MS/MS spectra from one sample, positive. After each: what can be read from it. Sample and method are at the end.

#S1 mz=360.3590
- very strong, 70-100%: 119.084 [C9H11+],360.359 [C25H46N+ precursor]
- medium, 10-30%: 240.266 [C16H34N+]
- weak, 0-10%: 242.282 [C16H36N+]
Assignment: Ion formula C25H46N+; adduct and structure open. Likely class: Benzene and substituted derivatives. Retention time: 23.0 min.

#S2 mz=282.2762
- very strong, 70-100%: 282.276 [C18H36NO+ precursor]
- medium, 10-30%: 97.100 [C7H13+],135.115 [C10H15+],247.239 [C18H31+ (loss of H2O + NH3)],265.250 [C18H33O+ (loss of NH3)]
- weak, 0-10%: 95.085 [C7H11+],100.075 [C5H10NO+],109.100 [C8H13+],111.079 [C7H11O+],111.116 [C8H15+],114.090 [C6H12NO+],121.100 [C9H13+],125.095 [C8H13O+],128.106 [C7H14NO+],142.121 [C8H16NO+],149.131 [C11H17+],156.137 [C9H18NO+],163.146
Assignment: Likely formula C18H35NO ([M+H]+, ion C18H36NO+). Retention time: 24.5 min.

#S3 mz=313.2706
- very strong, 70-100%: 313.270 [C19H37O3+ precursor]
- medium, 10-30%: 95.085 [C7H11+],257.244 [C16H33O2+ (loss of C3H4O)]
- weak, 0-10%: 97.100 [C7H13+],101.059 [C5H9O2+],103.074 [C5H11O2+],109.100 [C8H13+],111.043 [C6H7O2+],111.116 [C8H15+],117.090 [C6H13O2+],123.115 [C9H15+],129.053 [C6H9O3+],137.131 [C10H17+],151.147 [C11H19+],165.162 [C12H21+],183.099,221.224 [C16H29+ (loss of C3H8O3)],239.234 [C16H31O+ (loss of C3H6O2)]
Assignment: Ion formula C19H37O3+; adduct and structure open. Retention time: 24.5 min.

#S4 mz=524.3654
- very strong, 70-100%: 184.071 [C5H15NO4P+]
- strong, 30-70%: 104.106 [C5H14NO+]
- medium, 10-30%: 524.364 [C26H55NO7P+ precursor]
- weak, 0-10%: 341.301,506.354 [C26H53NO6P+ (loss of H2O)]
Assignment: lysophosphatidylcholine; LPC 18:0; C26H54NO7P; [M+H]+. Retention time: 24.6 min.

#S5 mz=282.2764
- very strong, 70-100%: 282.276 [C18H36NO+ precursor]
- medium, 10-30%: 97.100 [C7H13+],247.239 [C18H31+ (loss of H2O + NH3)],265.250 [C18H33O+ (loss of NH3)]
- weak, 0-10%: 95.085 [C7H11+],100.075 [C5H10NO+],109.100 [C8H13+],111.079 [C7H11O+],111.116 [C8H15+],114.090 [C6H12NO+],121.100 [C9H13+],123.115 [C9H15+],125.095 [C8H13O+],128.106 [C7H14NO+],135.115 [C10H15+],142.121 [C8H16NO+],149.131 [C11H17+],163.146
Assignment: C18H35NO, seen as [M+H]+: FA 18:1 amide. Retention time: 25.5 min.

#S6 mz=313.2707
- very strong, 70-100%: 313.270 [C19H37O3+ precursor]
- medium, 10-30%: 95.085 [C7H11+],257.244 [C16H33O2+ (loss of C3H4O)]
- weak, 0-10%: 91.053 [C7H7+],97.100 [C7H13+],103.074 [C5H11O2+],109.100 [C8H13+],111.115 [C8H15+],117.090 [C6H13O2+],123.115 [C9H15+],125.131 [C9H17+],129.053 [C6H9O3+],137.131 [C10H17+],151.147 [C11H19+],165.162 [C12H21+],221.224 [C16H29+ (loss of C3H8O3)],239.234 [C16H31O+ (loss of C3H6O2)],255.887
Assignment: Ion formula C19H37O3+; adduct and structure open. Retention time: 25.5 min.

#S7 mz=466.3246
- very strong, 70-100%: 294.312 [C20H40N+]
- strong, 30-70%: 312.323 [C20H42NO+]
- medium, 10-30%: 392.288 [C20H43NO4P+ (loss of C3H6O2)],448.314 [C23H47NO5P+ (loss of H2O)],466.324 [C23H49NO6P+ precursor]
- weak, 0-10%: 155.009 [C3H8O5P+]
Assignment: Likely formula C23H48NO6P ([M+H]+, ion C23H49NO6P+). Retention time: 26.8 min.

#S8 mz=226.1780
- very strong, 70-100%: 173.130 [C13H17+ (loss of 2 H2O + NH3)],226.177 [C13H24NO2+ precursor]
- strong, 30-70%: 95.085 [C7H11+],163.146 [C12H19+ (loss of CH5NO2)],208.167 [C13H22NO+ (loss of H2O)],209.151 [C13H21O2+ (loss of NH3)]
- medium, 10-30%: 93.069 [C7H9+],107.084 [C8H11+],121.100 [C9H13+],131.084 [C10H11+ (loss of C3H13NO2)],149.131 [C11H17+ (loss of C2H7NO2)],180.173 [C12H22N+ (loss of CH2O2)],181.157 [C12H21O+ (loss of CH3NO)],191.141 [C13H19O+ (loss of H2O + NH3)]
- weak, 0-10%: 111.079 [C7H11O+],147.115 [C11H15+ (loss of C2H9NO2)],167.152,198.183 [C12H24NO+ (loss of CO)]
Assignment: Ion formula C13H24NO2+; adduct and structure open. Retention time: 26.8 min.

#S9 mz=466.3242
- very strong, 70-100%: 294.312 [C20H40N+]
- strong, 30-70%: 312.323 [C20H42NO+]
- medium, 10-30%: 392.288 [C20H43NO4P+ (loss of C3H6O2)],448.314 [C23H47NO5P+ (loss of H2O)],466.323 [C23H49NO6P+ precursor]
- weak, 0-10%: 155.009
Assignment: Likely formula C23H48NO6P ([M+H]+, ion C23H49NO6P+). Retention time: 27.8 min.

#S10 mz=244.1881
- very strong, 70-100%: 163.146 [C12H19+ (loss of CH7NO3)],181.156 [C12H21O+ (loss of CH5NO2)]
- strong, 30-70%: 227.161 [C13H23O3+ (loss of NH3)]
- medium, 10-30%: 95.085 [C7H11+],97.100 [C7H13+],107.084 [C8H11+],121.100 [C9H13+],198.183 [C12H24NO+ (loss of CH2O2)]
- weak, 0-10%: 93.069,97.064 [C6H9O+],99.079,109.100,111.079 [C7H11O+],111.116 [C8H15+],123.115 [C9H15+],125.095 [C8H13O+],209.151,244.188 [C13H26NO3+ precursor]
Assignment: Ion formula C13H26NO3+; adduct and structure open. Retention time: 28.5 min.

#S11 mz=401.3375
- very strong, 70-100%: 383.327 [C27H43O+ (loss of H2O)]
- strong, 30-70%: 401.337 [C27H45O2+ precursor]
- medium, 10-30%: 311.291 [C20H39O2+ (loss of C7H6)]
- weak, 0-10%: 95.085 [C7H11+],109.100,123.116,157.099,175.110 [C12H15O+],177.125 [C12H17O+],207.208,271.203,312.294,315.264,355.332,365.316 [C27H41+ (loss of 2 H2O)]
Assignment: Ion formula C27H45O2+; adduct and structure open. Retention time: 29.7 min.

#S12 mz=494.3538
- very strong, 70-100%: 322.343 [C22H44N+]
- strong, 30-70%: 340.353 [C22H46NO+]
- medium, 10-30%: 420.319 [C22H47NO4P+ (loss of C3H6O2)],476.344 [C25H51NO5P+ (loss of H2O)],494.354 [C25H53NO6P+ precursor]
- weak, 0-10%: 155.009 [C3H8O5P+]
Assignment: [M+H]+ of LPE O-20:1, C25H52NO6P. Retention time: 33.3 min.

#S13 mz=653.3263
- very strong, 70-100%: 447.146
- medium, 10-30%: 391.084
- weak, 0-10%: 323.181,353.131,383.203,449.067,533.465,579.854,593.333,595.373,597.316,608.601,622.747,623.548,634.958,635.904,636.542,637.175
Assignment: Unknown. Retention time: 34.8 min.

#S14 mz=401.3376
- very strong, 70-100%: 383.327 [C27H43O+ (loss of H2O)]
- strong, 30-70%: 401.337 [C27H45O2+ precursor]
- medium, 10-30%: 95.085 [C7H11+],175.110 [C12H15O+],271.203 [C19H27O+],365.316 [C27H41+ (loss of 2 H2O)]
- weak, 0-10%: 109.100 [C8H13+],159.115 [C12H15+],189.125 [C13H17O+],203.141 [C14H19O+],215.140 [C15H19O+],217.156 [C15H21O+],229.156 [C16H21O+],253.192,257.187 [C18H25O+],325.285 [C24H37+ (loss of C3H8O2)],329.280 [C23H37O+ (loss of C4H8O)],355.332 [C26H43+ (loss of CH2O2)]
Assignment: Ion formula C27H45O2+; adduct and structure open. Retention time: 35.4 min.

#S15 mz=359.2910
- very strong, 70-100%: 95.085 [C7H11+],109.100 [C8H13+]
- strong, 30-70%: 105.069 [C8H9+],123.116 [C9H15+],318.853
- medium, 10-30%: 97.100 [C7H13+],121.063 [C8H9O+],137.131 [C10H17+],239.234 [C16H31O+],269.963,328.848
- weak, 0-10%: 111.116 [C8H15+],125.131 [C9H17+],151.146 [C11H19+],165.162 [C12H21+],221.224 [C16H29+],229.921,267.965
Assignment: Ion formula C24H39O2+; adduct and structure open. Retention time: 35.5 min.
Possible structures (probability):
1-Phenyloctadecane-1,3-dione, CCCCCCCCCCCCCCCC(=O)CC(=O)c1ccccc1 as [M+H]+ 13%
[(2R)-2-hydroxy-2-phenylethyl] hexadecanoate, CCCCCCCCCCCCCCCC(=O)OCC(O)c1ccccc1 as [M+H-H2O]+ 4%
(4-ethenylphenyl) hexadecanoate, C=Cc1ccc(OC(=O)CCCCCCCCCCCCCCC)cc1 as [M+H]+ 3%
[(Z)-2-phenylethenyl] hexadecanoate, CCCCCCCCCCCCCCCC(=O)OC=Cc1ccccc1 as [M+H]+ (in silico) 3%
other 77%

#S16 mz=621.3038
- very strong, 70-100%: 621.303 [C33H51O7P2+ precursor]
- strong, 30-70%: 509.179 [C25H35O7P2+]
- medium, 10-30%: 215.140 [C15H19O+],223.049 [C11H12O3P+],271.203 [C19H27O+],279.111 [C15H20O3P+],335.173 [C19H28O3P+],433.149 [C19H31O7P2+],453.118 [C21H27O7P2+]
- weak, 0-10%: 147.115 [C11H15+],159.079 [C11H11O+],193.039,213.161 [C16H21+],243.172 [C17H23O+],244.994 [C5H11O7P2+],297.122 [C15H22O4P+],377.088 [C15H23O7P2+],565.242 [C29H43O7P2+ (loss of C4H8)]
Assignment: Likely formula C33H50O7P2 ([M+H]+, ion C33H51O7P2+). Retention time: 38.0 min.
Possible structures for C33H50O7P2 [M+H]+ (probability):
CC(C)(C)c1ccc(OP2OCC3(CO2)COP(=O)(Oc2ccc(C(C)(C)C)cc2C(C)(C)C)OC3)c(C(C)(C)C)c1 30%
CC(C)(C)c1ccc(OP2(=O)OCC3(CO2)COP(=O)(c2ccc(C(C)(C)C)cc2C(C)(C)C)OC3)c(C(C)(C)C)c1 (in silico) 4%
other 66%

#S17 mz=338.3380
- very strong, 70-100%: 338.338 [C22H44NO+ precursor]
- strong, 30-70%: 303.301 [C22H39+ (loss of H2O + NH3)],321.312 [C22H41O+ (loss of NH3)]
- medium, 10-30%: 95.085 [C7H11+],97.100 [C7H13+],109.100 [C8H13+],111.116 [C8H15+],114.090 [C6H12NO+],128.106 [C7H14NO+],135.115 [C10H15+],149.131 [C11H17+]
- weak, 0-10%: 100.075 [C5H10NO+],121.100 [C9H13+],123.116 [C9H15+],142.121 [C8H16NO+],156.137 [C9H18NO+],163.146 [C12H19+],170.152 [C10H20NO+]
Assignment: Likely formula C22H43NO ([M+H]+, ion C22H44NO+). Retention time: 38.2 min.

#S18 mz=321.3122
- very strong, 70-100%: 321.311 [C22H41O+ precursor]
- medium, 10-30%: 97.100 [C7H13+],303.301 [C22H39+ (loss of H2O)]
- weak, 0-10%: 95.085 [C7H11+],107.084 [C8H11+],109.100 [C8H13+],111.079 [C7H11O+],111.116 [C8H15+],121.100 [C9H13+],123.116 [C9H15+],125.131 [C9H17+],135.115 [C10H15+],137.131 [C10H17+],149.131 [C11H17+],151.147 [C11H19+],163.146 [C12H19+],177.162 [C13H21+],223.049
Assignment: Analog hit: Lactobacillic acid | CCCCCCC1CC1CCCCCCCCCC(=O)O | [M+H-H2O]+ | delta +42.0470 | +C3H6. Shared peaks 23, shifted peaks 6. Ion formula C22H41O+. Retention time: 38.4 min.

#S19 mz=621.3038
- very strong, 70-100%: 621.303 [C33H51O7P2+ precursor]
- strong, 30-70%: 509.179 [C25H35O7P2+]
- medium, 10-30%: 215.140 [C15H19O+],223.049 [C11H12O3P+],271.202 [C19H27O+],279.111 [C15H20O3P+],335.173 [C19H28O3P+],433.149 [C19H31O7P2+],453.117 [C21H27O7P2+]
- weak, 0-10%: 147.115 [C11H15+],159.079 [C11H11O+],193.039,213.161 [C16H21+],243.171 [C17H23O+],297.121 [C15H22O4P+],377.087 [C15H23O7P2+],397.055 [C17H19O7P2+],565.241 [C29H43O7P2+ (loss of C4H8)]
Assignment: Likely formula C33H50O7P2 ([M+H]+, ion C33H51O7P2+). Retention time: 39.1 min.
Possible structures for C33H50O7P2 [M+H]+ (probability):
CC(C)(C)c1ccc(OP2OCC3(CO2)COP(=O)(Oc2ccc(C(C)(C)C)cc2C(C)(C)C)OC3)c(C(C)(C)C)c1 30%
CC(C)(C)c1ccc(OP2(=O)OCC3(CO2)COP(=O)(c2ccc(C(C)(C)C)cc2C(C)(C)C)OC3)c(C(C)(C)C)c1 (in silico) 4%
other 66%

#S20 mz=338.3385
- very strong, 70-100%: 338.338 [C22H44NO+ precursor]
- strong, 30-70%: 303.302 [C22H39+ (loss of H2O + NH3)],321.312 [C22H41O+ (loss of NH3)]
- medium, 10-30%: 95.085 [C7H11+],97.100 [C7H13+],109.100 [C8H13+],111.116 [C8H15+],114.090 [C6H12NO+],128.106 [C7H14NO+],135.115 [C10H15+],149.131 [C11H17+]
- weak, 0-10%: 100.075 [C5H10NO+],121.100 [C9H13+],123.116 [C9H15+],125.095 [C8H13O+],142.121 [C8H16NO+],156.137 [C9H18NO+],163.146 [C12H19+]
Assignment: Likely formula C22H43NO ([M+H]+, ion C22H44NO+). Retention time: 39.3 min.

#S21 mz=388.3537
- very strong, 70-100%: 122.095 [C8H12N+],388.353 [C26H46NO+ precursor]
- strong, 30-70%: 105.069 [C8H9+]
- weak, 0-10%: 284.291 [C18H38NO+]
Assignment: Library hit: CCCCCCCCCCCCCCCCCC(=O)NCCc1ccccc1; C26H45NO; [M+H]+. Chain, branch and double-bond positions are not determined. Retention time: 40.7 min.

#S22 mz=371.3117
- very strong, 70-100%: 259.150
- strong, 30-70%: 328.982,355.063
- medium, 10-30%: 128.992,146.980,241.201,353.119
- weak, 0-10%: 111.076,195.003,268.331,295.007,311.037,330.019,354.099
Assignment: No confident match or formula. Retention time: 42.6 min.

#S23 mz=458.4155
- very strong, 70-100%: 174.147 [C9H20NO2+],458.415 [C27H56NO4+ precursor]
- strong, 30-70%: 325.307 [C21H41O2+]
- medium, 10-30%: 156.137 [C9H18NO+]
- weak, 0-10%: 98.095,116.106,440.405 [C27H54NO3+ (loss of H2O)]
Assignment: Ion formula C27H56NO4+; adduct and structure open. Likely class: Fatty Acyls. Retention time: 43.8 min.

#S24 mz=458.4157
- very strong, 70-100%: 174.147 [C9H20NO2+]
- strong, 30-70%: 325.307 [C21H41O2+],458.415 [C27H56NO4+ precursor]
- medium, 10-30%: 156.137 [C9H18NO+]
- weak, 0-10%: 98.095 [C6H12N+],116.106,440.405 [C27H54NO3+ (loss of H2O)]
Assignment: Ion formula C27H56NO4+; adduct and structure open. Retention time: 44.9 min.

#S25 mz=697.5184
- very strong, 70-100%: 514.453 [C32H61NNaO2+]
- strong, 30-70%: 638.445 [C34H66NNaO6P+ (loss of C3H9N)]
- medium, 10-30%: 146.980 [C2H5NaO4P+]
- weak, 0-10%: 474.461,492.472
Assignment: [M+Na]+ of SM 32:1;O2, C37H75N2O6P. Retention time: 45.3 min.

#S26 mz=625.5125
- very strong, 70-100%: 339.285 [C21H39O3+],625.510 [C41H69O4+ precursor]
- strong, 30-70%: 91.053 [C7H7+],93.069 [C7H9+],95.085 [C7H11+],109.100 [C8H13+],119.084 [C9H11+],121.100 [C9H13+],133.100 [C10H13+]
- medium, 10-30%: 97.100 [C7H13+],105.069 [C8H9+],107.084 [C8H11+],123.116 [C9H15+],131.084 [C10H11+],135.115 [C10H15+],147.115 [C11H15+],203.177 [C15H23+],265.249 [C18H33O+]
Assignment: Likely formula C41H70O5 ([M+H-H2O]+, ion C41H69O4+). Likely class: Glycerolipids. Retention time: 45.7 min.

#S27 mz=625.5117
- very strong, 70-100%: 339.285 [C21H39O3+]
- strong, 30-70%: 95.085 [C7H11+],119.084 [C9H11+],121.100 [C9H13+],625.510 [C41H69O4+ precursor]
- medium, 10-30%: 91.053 [C7H7+],93.069 [C7H9+],97.100 [C7H13+],105.069 [C8H9+],107.084 [C8H11+],109.100 [C8H13+],131.084 [C10H11+],133.100 [C10H13+],135.115 [C10H15+],147.115 [C11H15+],149.130 [C11H17+],203.177 [C15H23+],265.250 [C18H33O+]
Assignment: Likely formula C41H70O5 ([M+H-H2O]+, ion C41H69O4+). Likely class: Glycerolipids. Retention time: 46.7 min.

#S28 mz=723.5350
- very strong, 70-100%: 540.468 [C34H63NNaO2+]
- medium, 10-30%: 146.980 [C2H5NaO4P+],664.460 [C36H68NNaO6P+ (loss of C3H9N)]
- weak, 0-10%: 184.071,500.477,518.487,723.535 [C39H77N2NaO6P+ precursor]
Assignment: [M+Na]+ of SM 34:2;O2, C39H77N2O6P. Retention time: 46.8 min.

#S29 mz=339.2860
- very strong, 70-100%: 339.285 [C21H39O3+ precursor]
- medium, 10-30%: 95.085 [C7H11+],121.100 [C9H13+]
- weak, 0-10%: 93.069 [C7H9+],97.064 [C6H9O+],97.100 [C7H13+],107.084 [C8H11+],109.100 [C8H13+],111.079 [C7H11O+],111.116 [C8H15+],123.115 [C9H15+],125.095 [C8H13O+],135.115 [C10H15+],139.110 [C9H15O+],149.131 [C11H17+],163.146 [C12H19+],247.239 [C18H31+ (loss of C3H8O3)],265.249 [C18H33O+ (loss of C3H6O2)]
Assignment: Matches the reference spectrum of MG 18:1: C21H40O4, ion [M+H-H2O]+. Retention time: 47.1 min.

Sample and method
Organism: Homo sapiens
Mass spectrometer: LTQ Orbitrap Velos
Preparation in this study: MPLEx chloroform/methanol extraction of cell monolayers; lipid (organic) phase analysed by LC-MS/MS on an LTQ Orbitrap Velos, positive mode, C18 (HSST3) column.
Run details: treatment: pandemic H1N1 influenza virus (Cal04); method: lipidomics LC-MS/MS, positive mode, C18 column, LTQ Orbitrap Velos; strain: Calu-3; time: 12 h; material: cultured lung cells, lipid extract; extract: MPLEx chloroform/methanol, organic phase (lipids)
Data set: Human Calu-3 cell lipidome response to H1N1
